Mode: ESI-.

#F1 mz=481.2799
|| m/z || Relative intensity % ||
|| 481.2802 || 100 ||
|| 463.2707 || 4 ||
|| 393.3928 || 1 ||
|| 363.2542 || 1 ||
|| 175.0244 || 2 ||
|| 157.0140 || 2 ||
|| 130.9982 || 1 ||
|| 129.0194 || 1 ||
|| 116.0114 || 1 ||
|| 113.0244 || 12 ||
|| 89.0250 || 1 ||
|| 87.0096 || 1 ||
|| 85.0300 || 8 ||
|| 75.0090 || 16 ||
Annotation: Likely formula C26H42O8 ([M-H]-, ion C26H41O8-).
Peak formulas, by exact mass: 75.0090 C2H3O3-; 85.0300 C4H5O2-; 113.0244 C5H5O3-; 130.9982 C4H3O5-; 157.0140 C6H5O5-; 175.0244 C6H7O6-; 363.2542 C22H35O4-; 463.2707 C26H39O7- loss of H2O; 481.2802 C26H41O8- precursor

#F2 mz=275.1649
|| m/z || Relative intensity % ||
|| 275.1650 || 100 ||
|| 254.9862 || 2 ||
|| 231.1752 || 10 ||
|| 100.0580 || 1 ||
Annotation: Likely formula C17H24O3 ([M-H]-, ion C17H23O3-).
Ranked candidates for C17H24O3 [M-H]-: 3,5-Di-tert-butyl-4-hydroxycinnamic acid, (E)-, CC(C)(C)c1cc(C=CC(=O)O)cc(C(C)(C)C)c1O (0.13); not listed (0.87)
Peak formulas, by exact mass: 231.1752 C16H23O- loss of CO2; 275.1650 C17H23O3- precursor

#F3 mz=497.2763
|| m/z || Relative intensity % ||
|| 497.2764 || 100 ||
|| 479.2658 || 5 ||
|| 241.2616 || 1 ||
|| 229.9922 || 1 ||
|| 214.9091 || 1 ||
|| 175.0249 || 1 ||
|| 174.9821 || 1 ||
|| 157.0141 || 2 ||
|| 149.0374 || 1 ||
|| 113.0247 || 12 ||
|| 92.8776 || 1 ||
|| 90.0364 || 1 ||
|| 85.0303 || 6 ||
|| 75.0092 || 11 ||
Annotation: Likely formula C26H42O9 ([M-H]-, ion C26H41O9-).
Peak formulas, by exact mass: 75.0092 C2H3O3-; 85.0303 C4H5O2-; 113.0247 C5H5O3-; 157.0141 C6H5O5-; 175.0249 C6H7O6-; 479.2658 C26H39O8- loss of H2O; 497.2764 C26H41O9- precursor

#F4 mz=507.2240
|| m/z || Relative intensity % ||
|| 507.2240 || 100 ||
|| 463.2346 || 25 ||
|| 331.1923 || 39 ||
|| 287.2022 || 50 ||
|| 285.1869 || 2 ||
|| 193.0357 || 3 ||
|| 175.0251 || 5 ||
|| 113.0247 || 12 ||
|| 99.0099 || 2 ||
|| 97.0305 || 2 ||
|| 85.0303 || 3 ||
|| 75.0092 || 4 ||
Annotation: Likely formula C26H36O10 ([M-H]-, ion C26H35O10-).
Peak formulas, by exact mass: 75.0092 C2H3O3-; 85.0303 C4H5O2-; 113.0247 C5H5O3-; 175.0251 C6H7O6-; 193.0357 C6H9O7-; 287.2022 C19H27O2-; 331.1923 C20H27O4-; 463.2346 C25H35O8- loss of CO2; 507.2240 C26H35O10- precursor

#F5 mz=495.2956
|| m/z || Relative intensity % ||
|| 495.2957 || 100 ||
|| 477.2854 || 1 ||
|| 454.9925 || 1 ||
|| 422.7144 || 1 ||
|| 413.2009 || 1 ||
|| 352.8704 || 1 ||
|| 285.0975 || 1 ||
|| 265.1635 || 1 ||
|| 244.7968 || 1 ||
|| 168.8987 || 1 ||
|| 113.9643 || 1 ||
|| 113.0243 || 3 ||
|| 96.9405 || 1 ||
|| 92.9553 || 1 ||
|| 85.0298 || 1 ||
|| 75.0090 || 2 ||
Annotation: Likely formula C27H44O8 ([M-H]-, ion C27H43O8-). Likely class: Steroids and steroid derivatives.
Ranked candidates for C27H44O8 [M-H]-: Pregnanediol glucuronide, CC(O)C1CCC2C3CCC4CC(OC5OC(C(=O)O)C(O)C(O)C5O)CCC4(C)C3CCC12C (0.36); CC(O)C1CCC2C3CCC4CC(OC5C(O)OC(C(=O)O)C(O)C5O)CCC4(C)C3CCC12C (0.11); CCC1CCC2C3CCC4CC(O)(OC5OC(C(=O)O)C(O)C(O)C5O)CCC4(C)C3CCC12C (0.06); not listed (0.47)
Peak formulas, by exact mass: 75.0090 C2H3O3-; 85.0298 C4H5O2-; 113.0243 C5H5O3-; 285.0975 C13H17O7-; 477.2854 C27H41O7- loss of H2O; 495.2957 C27H43O8- precursor

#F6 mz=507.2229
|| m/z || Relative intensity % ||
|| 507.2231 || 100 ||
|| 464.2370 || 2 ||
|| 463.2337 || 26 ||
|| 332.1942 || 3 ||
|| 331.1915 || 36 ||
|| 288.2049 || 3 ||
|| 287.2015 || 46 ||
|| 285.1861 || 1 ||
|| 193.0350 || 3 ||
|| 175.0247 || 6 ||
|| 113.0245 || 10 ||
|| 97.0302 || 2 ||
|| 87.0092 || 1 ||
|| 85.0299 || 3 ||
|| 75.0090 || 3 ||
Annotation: Likely formula C26H36O10 ([M-H]-, ion C26H35O10-).
Peak formulas, by exact mass: 75.0090 C2H3O3-; 85.0299 C4H5O2-; 97.0302 C5H5O2-; 113.0245 C5H5O3-; 175.0247 C6H7O6-; 193.0350 C6H9O7-; 287.2015 C19H27O2-; 331.1915 C20H27O4-; 463.2337 C25H35O8- loss of CO2; 507.2231 C26H35O10- precursor

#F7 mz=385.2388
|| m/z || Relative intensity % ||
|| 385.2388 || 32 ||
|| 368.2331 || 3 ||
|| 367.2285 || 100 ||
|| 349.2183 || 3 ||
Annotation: Likely formula C24H34O4 ([M-H]-, ion C24H33O4-).
Peak formulas, by exact mass: 367.2285 C24H31O3- loss of H2O; 385.2388 C24H33O4- precursor

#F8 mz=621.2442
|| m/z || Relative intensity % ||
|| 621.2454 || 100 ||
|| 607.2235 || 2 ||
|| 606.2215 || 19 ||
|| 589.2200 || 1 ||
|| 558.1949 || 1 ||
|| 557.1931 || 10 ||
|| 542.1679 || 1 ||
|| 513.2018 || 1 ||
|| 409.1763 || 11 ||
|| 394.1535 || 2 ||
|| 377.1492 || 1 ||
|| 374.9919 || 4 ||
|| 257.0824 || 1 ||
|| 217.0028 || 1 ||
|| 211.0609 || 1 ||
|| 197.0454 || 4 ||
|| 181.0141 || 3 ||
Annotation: Likely formula C33H38N2O10 ([M-H]-, ion C33H37N2O10-). Likely class: Corynanthean-type alkaloids.
Peak formulas, by exact mass: 181.0141 C8H5O5-; 197.0454 C9H9O5-; 211.0609 C10H11O5-; 377.1492 C22H21N2O4-; 394.1535 C22H22N2O5-•; 409.1763 C23H25N2O5-; 557.1931 C31H29N2O8- loss of C2H8O2; 589.2200 C32H33N2O9- loss of CH4O; 606.2215 C32H34N2O10-•; 621.2454 C33H37N2O10- precursor

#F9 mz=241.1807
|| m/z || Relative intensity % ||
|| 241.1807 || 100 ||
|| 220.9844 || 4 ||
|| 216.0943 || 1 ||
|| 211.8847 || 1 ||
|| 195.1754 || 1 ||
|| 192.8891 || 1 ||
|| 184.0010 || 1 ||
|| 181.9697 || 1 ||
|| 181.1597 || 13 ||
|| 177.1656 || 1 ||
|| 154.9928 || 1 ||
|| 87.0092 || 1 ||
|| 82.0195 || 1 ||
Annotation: Composition C14H25O3-; not identified further.
Peak formulas, by exact mass: 87.0092 C3H3O3-; 177.1656 C13H21- loss of CH2O2 + H2O; 181.1597 C12H21O- loss of C2H4O2; 195.1754 C13H23O- loss of CH2O2; 241.1807 C14H25O3- precursor

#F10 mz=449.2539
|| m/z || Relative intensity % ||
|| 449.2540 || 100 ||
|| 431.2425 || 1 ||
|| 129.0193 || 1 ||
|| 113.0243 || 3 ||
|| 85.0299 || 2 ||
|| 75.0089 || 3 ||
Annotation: Likely formula C25H38O7 ([M-H]-, ion C25H37O7-).
Peak formulas, by exact mass: 75.0089 C2H3O3-; 85.0299 C4H5O2-; 113.0243 C5H5O3-; 129.0193 C5H5O4-; 431.2425 C25H35O6- loss of H2O; 449.2540 C25H37O7- precursor

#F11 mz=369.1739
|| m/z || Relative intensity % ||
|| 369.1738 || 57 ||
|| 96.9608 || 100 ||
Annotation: Likely formula C19H30O5S ([M-H]-, ion C19H29O5S-).
Ranked candidates for C19H30O5S [M-H]-: epiandrosterone sulfate, CC12CCC3C(CCC4CC(OS(=O)(=O)O)CCC43C)C1CCC2=O (0.30); 4-androsten-3beta,17beta-diol 17-sulfate, CC12CCC(O)C=C1CCC1C2CCC2(C)C(OS(=O)(=O)O)CCC12 (0.16); CC12CCCC1C1CC=C3CC(OS(=O)(=O)O)CC(O)C3(C)C1CC2 (0.04); CC12CCCC1C1CC=C3CCCC(O)(OS(=O)(=O)O)C3(C)C1CC2 (0.03); not listed (0.47)
Peak formulas, by exact mass: 96.9608 HO4S-; 369.1738 C19H29O5S- precursor

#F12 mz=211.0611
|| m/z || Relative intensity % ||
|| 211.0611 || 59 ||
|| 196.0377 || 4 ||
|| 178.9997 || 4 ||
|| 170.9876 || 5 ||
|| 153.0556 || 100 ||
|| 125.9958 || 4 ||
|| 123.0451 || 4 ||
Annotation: Tentative: 3,4,5-Trimethoxybenzoic acid (C10H12O5, [M-H]-), COc1cc(C(=O)O)cc(OC)c1OC, or a close isomer. Class: Benzene and substituted derivatives. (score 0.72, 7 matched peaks).
Peak formulas, by exact mass: 123.0451 C7H7O2- loss of C3H4O3; 153.0556 C8H9O3- loss of C2H2O2; 211.0611 C10H11O5- precursor

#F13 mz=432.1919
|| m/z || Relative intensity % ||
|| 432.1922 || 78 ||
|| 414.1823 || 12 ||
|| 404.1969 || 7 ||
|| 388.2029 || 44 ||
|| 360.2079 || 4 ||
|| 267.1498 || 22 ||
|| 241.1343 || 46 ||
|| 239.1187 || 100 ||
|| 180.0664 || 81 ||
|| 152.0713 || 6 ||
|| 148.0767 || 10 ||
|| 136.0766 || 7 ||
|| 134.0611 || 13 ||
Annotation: Likely formula C25H27N3O4 ([M-H]-, ion C25H26N3O4-).
Peak formulas, by exact mass: 134.0611 C8H8NO-; 136.0766 C8H10NO-; 148.0767 C9H10NO-; 152.0713 C8H10NO2-; 180.0664 C9H10NO3-; 239.1187 C15H15N2O-; 241.1343 C15H17N2O-; 267.1498 C17H19N2O-; 388.2029 C24H26N3O2- loss of CO2; 404.1969 C24H26N3O3- loss of CO; 414.1823 C25H24N3O3- loss of H2O; 432.1922 C25H26N3O4- precursor

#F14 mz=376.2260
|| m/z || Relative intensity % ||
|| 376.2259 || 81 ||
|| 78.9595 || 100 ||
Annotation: Likely formula C18H36NO5P ([M-H]-, ion C18H35NO5P-). Likely class: Organic phosphoric acids and derivatives.
Peak formulas, by exact mass: 78.9595 O3P-; 376.2259 C18H35NO5P- precursor

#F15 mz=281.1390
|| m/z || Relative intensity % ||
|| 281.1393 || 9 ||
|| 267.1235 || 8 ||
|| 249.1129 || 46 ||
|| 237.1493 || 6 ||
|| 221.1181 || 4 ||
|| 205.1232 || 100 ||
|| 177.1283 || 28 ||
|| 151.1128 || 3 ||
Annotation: Composition C15H21O5-; not identified further.
Peak formulas, by exact mass: 177.1283 C12H17O-; 205.1232 C13H17O2- loss of C2H4O3; 237.1493 C14H21O3- loss of CO2; 249.1129 C14H17O4- loss of CH4O; 267.1235 C14H19O5- loss of CH2; 281.1393 C15H21O5- precursor

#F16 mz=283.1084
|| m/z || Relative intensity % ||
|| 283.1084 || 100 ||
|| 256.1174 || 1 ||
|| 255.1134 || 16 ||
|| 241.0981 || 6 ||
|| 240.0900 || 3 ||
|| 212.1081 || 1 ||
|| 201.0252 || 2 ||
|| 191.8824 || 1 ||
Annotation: Likely formula C16H16N2O3 ([M-H]-, ion C16H15N2O3-).
Peak formulas, by exact mass: 212.1081 C14H14NO- loss of C2HNO2; 240.0900 C14H12N2O2-•; 241.0981 C14H13N2O2- loss of C2H2O; 255.1134 C15H15N2O2- loss of CO; 283.1084 C16H15N2O3- precursor

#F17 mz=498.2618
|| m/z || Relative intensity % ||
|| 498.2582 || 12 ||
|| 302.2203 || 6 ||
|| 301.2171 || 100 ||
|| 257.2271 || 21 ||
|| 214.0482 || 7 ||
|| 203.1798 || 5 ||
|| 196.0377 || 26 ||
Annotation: [M-H]- of LPE 20:5, C25H42NO7P (rule-based lipid annotation). The chain is known only by its carbons and double bonds.
Peak formulas, by exact mass: 196.0377 C5H11NO5P-; 203.1798 C15H23-; 214.0482 C5H13NO6P-; 257.2271 C19H29-; 301.2171 C20H29O2-; 498.2582 C25H41NO7P- precursor

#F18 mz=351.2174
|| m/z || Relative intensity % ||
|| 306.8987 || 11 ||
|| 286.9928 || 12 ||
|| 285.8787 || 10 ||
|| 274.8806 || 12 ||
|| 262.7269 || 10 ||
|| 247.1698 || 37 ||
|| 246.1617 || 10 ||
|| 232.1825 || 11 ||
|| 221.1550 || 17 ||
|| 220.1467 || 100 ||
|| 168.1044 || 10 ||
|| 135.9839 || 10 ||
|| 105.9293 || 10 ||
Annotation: Composition C20H31O5-; not identified further.
Peak formulas, by exact mass: 220.1467 C14H20O2-•; 221.1550 C14H21O2-; 232.1825 C16H24O-•; 247.1698 C16H23O2-
